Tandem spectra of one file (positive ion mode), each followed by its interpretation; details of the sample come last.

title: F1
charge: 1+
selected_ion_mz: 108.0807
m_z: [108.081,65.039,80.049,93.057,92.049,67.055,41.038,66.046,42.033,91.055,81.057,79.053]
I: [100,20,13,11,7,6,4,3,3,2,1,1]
ann: ["C7H10N+ (precursor)","C5H5+ (loss of C2H5N)","C5H6N+ (loss of C2H4)","C6H7N+•","C6H6N+ (loss of CH4)","C5H7+ (loss of C2H3N)","C3H5+ (loss of C4H5N)",null,"C2H4N+ (loss of C5H6)",null,null,"C6H7+ (loss of CH3N)"]
Call: Putatively 2,6-Dimethylpyridine (C7H9N, [M+H]+): Cc1cccc(C)n1.

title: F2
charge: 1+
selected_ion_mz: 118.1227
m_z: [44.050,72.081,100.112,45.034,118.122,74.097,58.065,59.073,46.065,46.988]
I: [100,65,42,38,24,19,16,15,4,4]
ann: ["C2H6N+ (loss of C4H10O)","C4H10N+ (loss of C2H6O)","C6H14N+ (loss of H2O)","C2H5O+ (loss of C4H11N)","C6H16NO+ (precursor)","C4H12N+ (loss of C2H4O)","C3H8N+ (loss of C3H8O)",null,"C2H8N+ (loss of C4H8O)",null]
Call: [M+H]+ of N,N-Diethylethanolamine (C6H15NO); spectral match. CCN(CC)CCO.

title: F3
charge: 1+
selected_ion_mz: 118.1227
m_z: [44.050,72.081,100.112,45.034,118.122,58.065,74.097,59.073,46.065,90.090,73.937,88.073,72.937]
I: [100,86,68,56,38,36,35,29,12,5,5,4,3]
ann: ["C2H6N+ (loss of C4H10O)","C4H10N+ (loss of C2H6O)","C6H14N+ (loss of H2O)","C2H5O+ (loss of C4H11N)","C6H16NO+ (precursor)","C3H8N+ (loss of C3H8O)","C4H12N+ (loss of C2H4O)",null,"C2H8N+ (loss of C4H8O)",null,null,null,null]
Call: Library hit: N,N-Diethylethanolamine; C6H15NO; [M+H]+; CCN(CC)CCO.

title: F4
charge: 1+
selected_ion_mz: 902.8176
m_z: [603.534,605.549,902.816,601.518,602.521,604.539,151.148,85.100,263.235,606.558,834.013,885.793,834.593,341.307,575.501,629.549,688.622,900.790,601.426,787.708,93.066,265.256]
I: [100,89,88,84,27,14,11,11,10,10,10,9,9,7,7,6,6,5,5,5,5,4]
ann: ["C39H71O4+","C39H73O4+","C57H108NO6+ (precursor)","C39H69O4+",null,null,"C11H19+","C6H13+",null,null,null,null,null,null,"C37H67O4+","C41H73O4+","C44H82NO4+",null,null,null,null,null]
Call: [M+NH4]+ of TG 54:3, C57H104O6 (rule-based lipid annotation).

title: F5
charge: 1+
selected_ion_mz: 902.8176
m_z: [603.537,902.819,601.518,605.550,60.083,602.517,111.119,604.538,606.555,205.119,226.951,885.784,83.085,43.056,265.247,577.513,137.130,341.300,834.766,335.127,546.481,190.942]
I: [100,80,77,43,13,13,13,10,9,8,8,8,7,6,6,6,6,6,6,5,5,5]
ann: [null,"C57H108NO6+ (precursor)","C39H69O4+","C39H73O4+",null,null,null,null,null,null,null,null,"C6H11+",null,null,null,null,null,"C56H100NO3+ (loss of CH8O3)",null,null,null]
Call: Precursor ion composition C57H108NO6+; no structure assigned.

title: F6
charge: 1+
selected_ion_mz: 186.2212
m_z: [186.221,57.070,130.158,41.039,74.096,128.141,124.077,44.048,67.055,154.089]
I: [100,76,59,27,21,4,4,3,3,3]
ann: ["C12H28N+ (precursor)","C4H9+ (loss of C8H19N)","C8H20N+ (loss of C4H8)","C3H5+ (loss of C9H23N)","C4H12N+ (loss of C8H16)",null,null,null,null,null]
Call: Ion formula C12H28N+; adduct and structure open. Estimated probability 1.00.

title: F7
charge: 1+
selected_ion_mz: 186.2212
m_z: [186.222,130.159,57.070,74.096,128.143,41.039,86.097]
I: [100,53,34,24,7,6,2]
ann: ["C12H28N+ (precursor)","C8H20N+ (piece *N(CCCC)CCCC)","C4H9+ (piece *CCCC)","C4H12N+ (loss of C8H16)","C8H18N+ (piece *N(CCCC)CCCC)",null,"C5H12N+ (loss of C7H16)"]
Call: C12H27N, seen as [M+H]+. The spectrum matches Tributylamine, CCCCN(CCCC)CCCC (MSI level 2).

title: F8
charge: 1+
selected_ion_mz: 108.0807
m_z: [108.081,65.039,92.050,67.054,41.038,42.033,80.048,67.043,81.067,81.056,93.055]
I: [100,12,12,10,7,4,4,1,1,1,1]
ann: ["C7H10N+ (precursor)","C5H5+ (loss of C2H5N)","C6H6N+ (loss of CH4)","C5H7+ (loss of C2H3N)","C3H5+ (loss of C4H5N)","C2H4N+ (loss of C5H6)","C5H6N+ (loss of C2H4)",null,null,null,null]
Call: Neutral formula C7H9N ([M+H]+); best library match 2,6-Dimethylpyridine, SMILES c1cc(C)nc(C)c1.

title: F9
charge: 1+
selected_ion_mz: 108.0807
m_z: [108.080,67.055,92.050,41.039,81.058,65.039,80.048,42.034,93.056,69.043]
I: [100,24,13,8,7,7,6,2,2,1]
ann: ["C7H10N+ (precursor)","C5H7+ (loss of C2H3N)","C6H6N+ (loss of CH4)","C3H5+ (loss of C4H5N)",null,"C5H5+ (loss of C2H5N)",null,"C2H4N+ (loss of C5H6)",null,null]
Call: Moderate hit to 2,6-Dimethylpyridine, Cc1cccc(C)n1; C7H9N as [M+H]+. The formula is firmer than the structure.

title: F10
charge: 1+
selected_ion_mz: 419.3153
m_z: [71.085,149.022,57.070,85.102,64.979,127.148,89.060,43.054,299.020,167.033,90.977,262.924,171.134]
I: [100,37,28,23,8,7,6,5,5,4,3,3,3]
ann: ["C5H11+",null,"C4H9+","C6H13+",null,"C9H19+",null,"C3H7+",null,"C8H7O4+",null,null,null]
Call: [M+H]+, C26H42O4, CC(CCOC(=O)c1ccccc1C(=O)OCCC(C)CC(C)(C)C)CC(C)(C)C, Bis(3,5,5-trimethylhexyl) phthalate [level 2] Ambiguous: Maxacalcitol (C=C1C(=CC=C2CCCC3(C)C2CCC3C(C)OCCC(C)(C)O)CC(O)CC1O) fits too.

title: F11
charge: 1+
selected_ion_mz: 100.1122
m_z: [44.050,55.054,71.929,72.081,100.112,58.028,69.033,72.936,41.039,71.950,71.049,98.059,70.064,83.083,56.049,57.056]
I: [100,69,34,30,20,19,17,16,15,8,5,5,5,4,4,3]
ann: ["C2H6N+ (loss of C4H8)","C4H7+ (loss of C2H7N)",null,"C4H10N+ (loss of C2H4)","C6H14N+ (precursor)",null,null,null,"C3H5+ (loss of C3H9N)",null,null,null,null,null,null,null]
Call: Ion C6H14N+, likely [M+H]+ of C6H13N; structure open. Estimated probability 0.97.
Candidates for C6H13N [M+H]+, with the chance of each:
  CC1CCCCN1, p=0.13
  Cyclohexylamine, NC1CCCCC1, p=0.06
  2,5-dimethylpyrrolidine, CC1CCC(C)N1, p=0.03
  other, p=0.78

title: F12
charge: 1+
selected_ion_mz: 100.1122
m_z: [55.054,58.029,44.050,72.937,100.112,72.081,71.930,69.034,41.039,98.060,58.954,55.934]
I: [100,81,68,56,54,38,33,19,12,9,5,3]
ann: ["C4H7+ (loss of C2H7N)",null,"C2H6N+ (loss of C4H8)",null,"C6H14N+ (precursor)","C4H10N+ (loss of C2H4)",null,null,"C3H5+ (loss of C3H9N)",null,null,null]
Call: Ion C6H14N+, likely [M+H]+ of C6H13N; structure open. Estimated probability 0.95.
Candidates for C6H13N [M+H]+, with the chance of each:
  CC1CCCCN1, p=0.23
  4-Methylpiperidine, CC1CCNCC1, p=0.06
  Hexamethyleneimine, C1CCCNCC1, p=0.05
  Cyclohexylamine, NC1CCCCC1, p=0.05
  other, p=0.61

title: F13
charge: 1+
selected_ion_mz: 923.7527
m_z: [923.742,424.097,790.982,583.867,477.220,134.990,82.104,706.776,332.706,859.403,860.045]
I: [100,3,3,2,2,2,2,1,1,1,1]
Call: Not annotated.

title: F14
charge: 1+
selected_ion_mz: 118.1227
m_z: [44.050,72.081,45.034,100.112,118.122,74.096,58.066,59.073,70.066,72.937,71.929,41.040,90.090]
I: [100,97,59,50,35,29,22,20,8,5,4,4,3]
ann: ["C2H6N+ (loss of C4H10O)","C4H10N+ (loss of C2H6O)","C2H5O+ (loss of C4H11N)","C6H14N+ (loss of H2O)","C6H16NO+ (precursor)","C4H12N+ (loss of C2H4O)","C3H8N+ (loss of C3H8O)",null,"C4H8N+ (loss of C2H8O)",null,null,null,null]
Call: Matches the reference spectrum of N,N-Diethylethanolamine. Formula C6H15NO, ion [M+H]+, structure CCN(CC)CCO.

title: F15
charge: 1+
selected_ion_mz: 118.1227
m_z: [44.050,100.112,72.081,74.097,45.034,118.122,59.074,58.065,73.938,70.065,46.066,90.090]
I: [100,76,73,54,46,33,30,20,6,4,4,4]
ann: ["C2H6N+ (loss of C4H10O)","C6H14N+ (loss of H2O)","C4H10N+ (loss of C2H6O)","C4H12N+ (loss of C2H4O)","C2H5O+ (loss of C4H11N)","C6H16NO+ (precursor)",null,"C3H8N+ (loss of C3H8O)",null,"C4H8N+ (loss of C2H8O)",null,null]
Call: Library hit: N,N-Diethylethanolamine; C6H15NO; [M+H]+; CCN(CC)CCO.

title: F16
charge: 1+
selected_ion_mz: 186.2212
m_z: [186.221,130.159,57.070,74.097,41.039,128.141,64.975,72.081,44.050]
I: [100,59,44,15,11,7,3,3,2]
ann: ["C12H28N+ (precursor)","C8H20N+ (loss of C4H8)","C4H9+ (loss of C8H19N)","C4H12N+ (loss of C8H16)","C3H5+ (loss of C9H23N)",null,null,"C4H10N+ (loss of C8H18)",null]
Call: Ion formula C12H28N+; adduct and structure open. Likely class: Organonitrogen compounds. Estimated probability 1.00.

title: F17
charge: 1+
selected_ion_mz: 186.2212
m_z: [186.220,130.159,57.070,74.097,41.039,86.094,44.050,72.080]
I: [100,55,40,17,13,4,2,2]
ann: ["C12H28N+ (precursor)","C8H20N+ (piece *N(CCCC)CCCC)","C4H9+ (piece *CCCC)","C4H12N+ (loss of C8H16)",null,null,null,"C4H10N+ (loss of C8H18)"]
Call: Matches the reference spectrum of Tributylamine. Formula C12H27N, ion [M+H]+, structure CCCCN(CCCC)CCCC.

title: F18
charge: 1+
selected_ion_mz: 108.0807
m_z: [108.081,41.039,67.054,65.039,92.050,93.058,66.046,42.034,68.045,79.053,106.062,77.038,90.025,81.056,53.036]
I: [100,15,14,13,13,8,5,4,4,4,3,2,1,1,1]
ann: ["C7H10N+ (precursor)","C3H5+ (loss of C4H5N)","C5H7+ (loss of C2H3N)","C5H5+ (loss of C2H5N)","C6H6N+ (loss of CH4)",null,null,"C2H4N+ (loss of C5H6)",null,"C6H7+ (loss of CH3N)",null,null,null,null,null]
Call: Putatively 2,6-Dimethylpyridine (C7H9N, [M+H]+): Cc1cccc(C)n1.

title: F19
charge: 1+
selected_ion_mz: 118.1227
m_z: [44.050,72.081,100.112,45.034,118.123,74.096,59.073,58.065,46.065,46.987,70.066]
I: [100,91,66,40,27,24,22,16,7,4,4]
ann: ["C2H6N+ (loss of C4H10O)","C4H10N+ (loss of C2H6O)","C6H14N+ (loss of H2O)","C2H5O+ (loss of C4H11N)","C6H16NO+ (precursor)","C4H12N+ (loss of C2H4O)",null,"C3H8N+ (loss of C3H8O)","C2H8N+ (loss of C4H8O)",null,"C4H8N+ (loss of C2H8O)"]
Call: N,N-Diethylethanolamine, C6H15NO, [M+H]+, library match (level 2). SMILES CCN(CC)CCO.

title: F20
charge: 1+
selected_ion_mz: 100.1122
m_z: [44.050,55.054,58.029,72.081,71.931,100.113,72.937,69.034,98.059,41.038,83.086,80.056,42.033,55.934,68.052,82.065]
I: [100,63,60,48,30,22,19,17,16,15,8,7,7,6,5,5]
ann: ["C2H6N+ (loss of C4H8)","C4H7+ (loss of C2H7N)",null,"C4H10N+ (loss of C2H4)",null,"C6H14N+ (precursor)",null,null,null,"C3H5+ (loss of C3H9N)","C6H11+ (loss of NH3)",null,"C2H4N+ (loss of C4H10)",null,null,null]
Call: Ion C6H14N+, likely [M+H]+ of C6H13N; structure open. Estimated probability 0.97.
Candidates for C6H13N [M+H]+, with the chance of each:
  CC1CCCCN1, p=0.13
  Cyclohexylamine, NC1CCCCC1, p=0.06
  2,5-dimethylpyrrolidine, CC1CCC(C)N1, p=0.03
  other, p=0.78

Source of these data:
Species: Homo sapiens
Acquired on: 6545 Q-TOF LC/MS
Study: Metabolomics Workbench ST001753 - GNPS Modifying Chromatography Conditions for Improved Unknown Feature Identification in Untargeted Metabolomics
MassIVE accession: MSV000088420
